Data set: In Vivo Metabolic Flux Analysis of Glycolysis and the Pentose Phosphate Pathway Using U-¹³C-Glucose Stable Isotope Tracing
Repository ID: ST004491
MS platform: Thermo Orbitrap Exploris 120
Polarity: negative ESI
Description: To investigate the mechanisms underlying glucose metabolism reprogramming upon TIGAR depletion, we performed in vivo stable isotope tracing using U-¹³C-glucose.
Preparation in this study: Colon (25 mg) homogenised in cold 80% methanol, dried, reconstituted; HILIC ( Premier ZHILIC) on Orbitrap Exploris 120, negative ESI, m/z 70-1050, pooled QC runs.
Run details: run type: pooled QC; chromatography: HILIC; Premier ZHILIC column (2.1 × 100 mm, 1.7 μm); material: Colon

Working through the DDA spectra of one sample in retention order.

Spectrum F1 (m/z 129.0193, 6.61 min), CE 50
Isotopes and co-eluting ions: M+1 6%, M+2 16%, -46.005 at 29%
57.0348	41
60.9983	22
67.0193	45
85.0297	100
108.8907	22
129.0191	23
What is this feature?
The ion is C5H5O4-. Confidence 1.00.

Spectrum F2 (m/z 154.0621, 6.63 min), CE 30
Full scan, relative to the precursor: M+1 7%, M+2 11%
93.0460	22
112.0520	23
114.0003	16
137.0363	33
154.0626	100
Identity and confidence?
The ion is C6H8N3O2-. Likely class: Carboxylic acids and derivatives. Confidence 1.00.

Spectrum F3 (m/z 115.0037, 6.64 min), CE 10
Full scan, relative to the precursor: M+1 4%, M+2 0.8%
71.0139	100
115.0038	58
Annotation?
Ion C4H3O4-, likely [M-H]- of C4H4O4; structure open. Confidence 0.99.
Possible structures for C4H4O4 [M-H]- (probability): Fumaric acid, O=C(O)C=CC(=O)O: 41% | something else: 59%

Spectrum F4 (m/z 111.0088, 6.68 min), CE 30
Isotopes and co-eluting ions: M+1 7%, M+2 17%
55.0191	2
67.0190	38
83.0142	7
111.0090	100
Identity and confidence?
Ion C5H3O3-, likely [M-H]- of C5H4O3; structure open. Confidence 0.98.
Possible structures for C5H4O3 [M-H]- (probability): 5-hydroxyfuran-2-carbaldehyde, O=Cc1ccc(O)o1: 8% | 5-hydroxypyran-2-one, O=c1ccc(O)co1: 8% | 4-hydroxy-5-methylidenefuran-2-one, C=C1OC(=O)C=C1O: 6% | 3-hydroxy-2H-pyran-2-one, O=c1occcc1O: 6% | something else: 72%

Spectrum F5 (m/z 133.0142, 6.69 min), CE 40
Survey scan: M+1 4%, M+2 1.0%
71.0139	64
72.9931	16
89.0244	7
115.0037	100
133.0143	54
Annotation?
Neutral formula C4H6O5 ([M-H]-); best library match Malic acid, SMILES O=C(O)CC(O)C(=O)O. Stereochemistry is not determined.

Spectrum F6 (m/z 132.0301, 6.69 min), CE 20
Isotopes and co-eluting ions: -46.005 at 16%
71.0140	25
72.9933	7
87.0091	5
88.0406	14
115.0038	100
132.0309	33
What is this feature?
The ion is C4H6NO4-. Likely class: Carboxylic acids and derivatives. Confidence 1.00.

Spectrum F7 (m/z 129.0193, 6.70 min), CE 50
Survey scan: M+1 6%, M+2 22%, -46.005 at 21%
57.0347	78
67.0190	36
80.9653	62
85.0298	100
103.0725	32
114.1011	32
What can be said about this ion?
The ion is C5H5O4-. Confidence 0.99.

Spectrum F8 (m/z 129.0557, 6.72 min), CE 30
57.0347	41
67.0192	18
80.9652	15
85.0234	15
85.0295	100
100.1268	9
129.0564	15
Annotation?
The ion is C6H9O3-. Confidence 1.00.

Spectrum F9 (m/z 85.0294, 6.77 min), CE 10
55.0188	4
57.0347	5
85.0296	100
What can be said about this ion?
Ion C4H5O2-, likely [M-H]- of C4H6O2; structure open. Confidence 0.99.
Possible structures for C4H6O2 [M-H]- (probability): Methacrylic acid, C=C(C)C(=O)O: 33% | Crotonic acid, CC=CC(=O)O: 14% | something else: 53%

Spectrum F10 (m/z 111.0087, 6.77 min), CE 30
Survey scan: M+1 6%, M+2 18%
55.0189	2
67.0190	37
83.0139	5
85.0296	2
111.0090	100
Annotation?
Ion C5H3O3-, likely [M-H]- of C5H4O3; structure open. Confidence 0.99.
Possible structures for C5H4O3 [M-H]- (probability): Citraconic anhydride, CC1=CC(=O)OC1=O: 14% | 4-hydroxy-5-methylidenefuran-2-one, C=C1OC(=O)C=C1O: 7% | C=C1C=C(O)C(=O)O1 (in silico): 4% | something else: 75%

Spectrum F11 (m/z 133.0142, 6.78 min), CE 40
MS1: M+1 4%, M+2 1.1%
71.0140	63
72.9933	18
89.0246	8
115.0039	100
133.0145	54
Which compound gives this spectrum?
The ion is C4H5O5-. Likely class: Hydroxy acids and derivatives. Confidence 1.00.

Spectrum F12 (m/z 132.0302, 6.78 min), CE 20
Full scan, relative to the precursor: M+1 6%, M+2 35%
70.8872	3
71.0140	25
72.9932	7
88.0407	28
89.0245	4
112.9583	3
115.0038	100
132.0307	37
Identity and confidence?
C4H7NO4, seen as [M-H]-; assigned to Aspartic acid, NC(CC(=O)O)C(=O)O. Confidence 0.95.
Possible structures for C4H7NO4 [M-H]- (probability): Aspartic acid, NC(CC(=O)O)C(=O)O: 95% | something else: 5%

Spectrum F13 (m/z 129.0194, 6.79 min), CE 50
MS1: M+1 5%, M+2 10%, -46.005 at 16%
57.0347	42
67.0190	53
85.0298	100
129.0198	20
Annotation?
The ion is C5H5O4-. Confidence 1.00.

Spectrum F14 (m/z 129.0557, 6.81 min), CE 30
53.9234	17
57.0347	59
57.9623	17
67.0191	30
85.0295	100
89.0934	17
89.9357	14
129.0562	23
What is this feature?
The ion is C6H9O3-. Confidence 1.00.

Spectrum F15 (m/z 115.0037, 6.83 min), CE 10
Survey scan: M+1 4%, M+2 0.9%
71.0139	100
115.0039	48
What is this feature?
Ion C4H3O4-, likely [M-H]- of C4H4O4; structure open. Confidence 0.99.
Possible structures for C4H4O4 [M-H]- (probability): Fumaric acid, O=C(O)C=CC(=O)O: 41% | something else: 59%

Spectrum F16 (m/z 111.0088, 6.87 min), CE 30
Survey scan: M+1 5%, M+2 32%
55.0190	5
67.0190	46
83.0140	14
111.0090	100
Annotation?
Ion C5H3O3-, likely [M-H]- of C5H4O3; structure open. Confidence 0.98.
Possible structures for C5H4O3 [M-H]- (probability): 5-hydroxyfuran-2-carbaldehyde, O=Cc1ccc(O)o1: 8% | 5-hydroxypyran-2-one, O=c1ccc(O)co1: 8% | 4-hydroxy-5-methylidenefuran-2-one, C=C1OC(=O)C=C1O: 6% | 3-hydroxy-2H-pyran-2-one, O=c1occcc1O: 6% | something else: 72%

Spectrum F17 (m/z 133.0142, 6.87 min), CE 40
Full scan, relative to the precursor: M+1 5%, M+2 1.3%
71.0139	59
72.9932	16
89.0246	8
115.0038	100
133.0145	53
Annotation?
Malic acid, C4H6O5, [M-H]-, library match (level 2). SMILES O=C(O)CC(O)C(=O)O. Class: Hydroxy acids and derivatives.

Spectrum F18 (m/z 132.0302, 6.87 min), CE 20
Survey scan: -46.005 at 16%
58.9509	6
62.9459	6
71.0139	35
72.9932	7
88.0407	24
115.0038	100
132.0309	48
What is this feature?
The ion is C4H6NO4-. Likely class: Carboxylic acids and derivatives. Confidence 1.00.

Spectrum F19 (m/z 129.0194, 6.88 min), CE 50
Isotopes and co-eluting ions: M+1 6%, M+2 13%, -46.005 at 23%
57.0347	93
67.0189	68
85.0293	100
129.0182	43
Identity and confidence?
The ion is C5H5O4-. Confidence 1.00.

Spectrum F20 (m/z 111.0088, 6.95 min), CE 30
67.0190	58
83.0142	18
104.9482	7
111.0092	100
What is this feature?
Ion C5H3O3-, likely [M-H]- of C5H4O3; structure open. Confidence 0.95.
Possible structures for C5H4O3 [M-H]- (probability): 3-Furoic acid, O=C(O)c1ccoc1: 26% | Itaconic anhydride, C=C1CC(=O)OC1=O: 4% | something else: 70%
